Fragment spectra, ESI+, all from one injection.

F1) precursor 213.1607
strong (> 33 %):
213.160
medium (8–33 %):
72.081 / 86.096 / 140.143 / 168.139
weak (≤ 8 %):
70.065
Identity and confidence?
Peaks explained: 168.139 C10H18NO+, 140.143 C9H18N+, 86.096 C5H12N+, 72.081 C4H10N+, 70.065 C4H8N+. The ion is C11H21N2O2+. Class: Carboxylic acids and derivatives. It comes off at 4.9 min.

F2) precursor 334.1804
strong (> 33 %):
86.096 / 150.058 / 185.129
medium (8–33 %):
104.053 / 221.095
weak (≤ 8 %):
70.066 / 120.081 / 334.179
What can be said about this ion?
Assigned ions: 185.129 C9H17N2O2+, 150.058 C5H12NO2S+, 86.096 C5H12N+. Likely formula C14H27N3O4S ([M+H]+, ion C14H28N3O4S+). It comes off at 3.0 min.
Chance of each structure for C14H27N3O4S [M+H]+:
Ile-Ala-Met, CCC(C)C(N)C(=O)NC(C)C(=O)NC(CCSC)C(=O)O (0.50)
none of these (0.50)

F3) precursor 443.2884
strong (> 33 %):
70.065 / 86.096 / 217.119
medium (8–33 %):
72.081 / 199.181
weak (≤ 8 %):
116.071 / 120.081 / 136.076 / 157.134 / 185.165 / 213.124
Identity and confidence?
Fragment formulas: 86.096 C5H12N+, 70.065 C4H8N+. Likely formula C21H38N4O6 ([M+H]+, ion C21H39N4O6+). It comes off at 4.1 min.
Chance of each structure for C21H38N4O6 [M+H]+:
CCC(C)C(N)C(=O)NC(C(=O)N1CCCC1C(=O)NC(C(=O)O)C(C)O)C(C)CC (in silico) (0.05)
CCC(C)C(NC(=O)C(N)CC(C)C)C(=O)N1CCCC1C(=O)NC(C(=O)O)C(C)O (in silico) (0.04)
CCC(C)C(N)C(=O)NC(CC(C)C)C(=O)N1CCCC1C(=O)NC(C(=O)O)C(C)O (in silico) (0.03)
none of these (0.88)

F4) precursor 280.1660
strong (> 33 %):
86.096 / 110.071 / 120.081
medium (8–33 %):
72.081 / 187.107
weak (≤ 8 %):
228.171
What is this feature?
Fragments: 187.107 C8H15N2O3+, 120.081 C8H10N+, 110.071 C5H8N3+, 86.096 C5H12N+, 72.081 C4H10N+. The ion is C14H22N3O3+. Class: Carboxylic acids and derivatives. It comes off at 5.0 min.

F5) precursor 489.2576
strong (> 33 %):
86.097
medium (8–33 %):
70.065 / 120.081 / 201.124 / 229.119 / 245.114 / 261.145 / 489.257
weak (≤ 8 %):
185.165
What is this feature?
Peaks explained: 261.145 C11H21N2O5+, 201.124 C9H17N2O3+, 86.097 C5H12N+, 70.065 C4H8N+. The ion is C21H37N4O9+. Class: Polypeptides. It comes off at 4.7 min.

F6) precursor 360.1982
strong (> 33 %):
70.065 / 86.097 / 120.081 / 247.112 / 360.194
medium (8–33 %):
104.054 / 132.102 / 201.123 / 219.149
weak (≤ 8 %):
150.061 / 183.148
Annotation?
Peaks explained: 247.112 C10H19N2O3S+, 86.097 C5H12N+, 70.065 C4H8N+. Likely formula C16H29N3O4S ([M+H]+, ion C16H30N3O4S+). It comes off at 4.7 min.

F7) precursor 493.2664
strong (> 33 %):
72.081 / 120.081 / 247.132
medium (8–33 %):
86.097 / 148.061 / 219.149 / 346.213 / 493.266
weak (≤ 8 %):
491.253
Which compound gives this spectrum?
Fragments: 247.132 C15H19O3+, 120.081 C8H10N+, 72.081 C4H10N+. Likely formula C24H36N4O7 ([M+H]+, ion C24H37N4O7+). It comes off at 4.9 min.
Chance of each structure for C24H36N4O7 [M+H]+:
CC(C)C(NC(=O)C(N)Cc1ccccc1)C(=O)NC(C(=O)NC(CCC(=O)O)C(=O)O)C(C)C (in silico) (0.12)
CC(C)CC(NC(=O)C(NC(=O)C(N)Cc1ccccc1)C(C)C)C(=O)NC(CC(=O)O)C(=O)O (in silico) (0.03)
none of these (0.85)

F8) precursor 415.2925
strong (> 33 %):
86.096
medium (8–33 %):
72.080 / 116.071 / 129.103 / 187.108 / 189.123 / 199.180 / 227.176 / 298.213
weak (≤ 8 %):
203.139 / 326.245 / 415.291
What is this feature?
Fragment formulas: 227.176 C12H23N2O2+, 187.108 C8H15N2O3+, 116.071 C5H10NO2+, 86.096 C5H12N+. Likely formula C20H38N4O5 ([M+H]+, ion C20H39N4O5+). It comes off at 4.9 min.

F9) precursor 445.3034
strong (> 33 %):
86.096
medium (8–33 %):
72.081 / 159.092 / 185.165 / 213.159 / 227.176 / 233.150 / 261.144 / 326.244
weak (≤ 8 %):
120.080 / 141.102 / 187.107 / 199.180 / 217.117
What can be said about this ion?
Assigned ions: 233.150 C10H21N2O4+, 213.159 C11H21N2O2+, 86.096 C5H12N+. Likely formula C21H40N4O6 ([M+H]+, ion C21H41N4O6+). It comes off at 4.9 min.

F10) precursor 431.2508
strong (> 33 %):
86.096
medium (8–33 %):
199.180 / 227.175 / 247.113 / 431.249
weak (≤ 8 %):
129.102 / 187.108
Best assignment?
Assigned ions: 227.175 C12H23N2O2+, 199.180 C11H23N2O+, 86.096 C5H12N+. Likely formula C19H34N4O7 ([M+H]+, ion C19H35N4O7+). It comes off at 3.7 min.

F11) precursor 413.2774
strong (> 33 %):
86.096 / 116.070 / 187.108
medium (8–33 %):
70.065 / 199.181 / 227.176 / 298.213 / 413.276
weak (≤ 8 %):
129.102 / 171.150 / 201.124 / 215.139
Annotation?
Peaks explained: 298.213 C15H28N3O3+, 227.176 C12H23N2O2+, 199.181 C11H23N2O+, 187.108 C8H15N2O3+, 116.070 C5H10NO2+, 86.096 C5H12N+. Likely formula C20H36N4O5 ([M+H]+, ion C20H37N4O5+). It comes off at 4.9 min.
Chance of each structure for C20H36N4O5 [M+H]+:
CC(C)CC(N)C(=O)NC(CC(C)C)C(=O)NC(C)C(=O)N1CCCC1C(=O)O (0.18)
CCC(C)C(N)C(=O)NC(CC(C)C)C(=O)NC(C)C(=O)N1CCCC1C(=O)O (0.04)
CCC(C)C(NC(=O)C(N)CC(C)C)C(=O)NC(C)C(=O)N1CCCC1C(=O)O (in silico) (0.04)
none of these (0.74)

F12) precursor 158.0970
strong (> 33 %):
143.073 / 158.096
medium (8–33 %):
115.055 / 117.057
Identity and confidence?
Likely formula C11H11N ([M+H]+, ion C11H12N+). It comes off at 4.3 min.
Chance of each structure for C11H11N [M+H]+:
2,6-Dimethylquinoline, Cc1ccc2nc(C)ccc2c1 (0.27)
none of these (0.73)

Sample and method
Source: Vibrio
MS platform: impact II
Preparation in this study: Cultures on agar or in broth extracted with 2:2:1 MeOH:EtOAc:H2O, wet or lyophilized; LC-MS/MS on a Bruker impact II QTOF.
Strain: Of-T7-21
Medium: agar
Extract: Wet
Dataset: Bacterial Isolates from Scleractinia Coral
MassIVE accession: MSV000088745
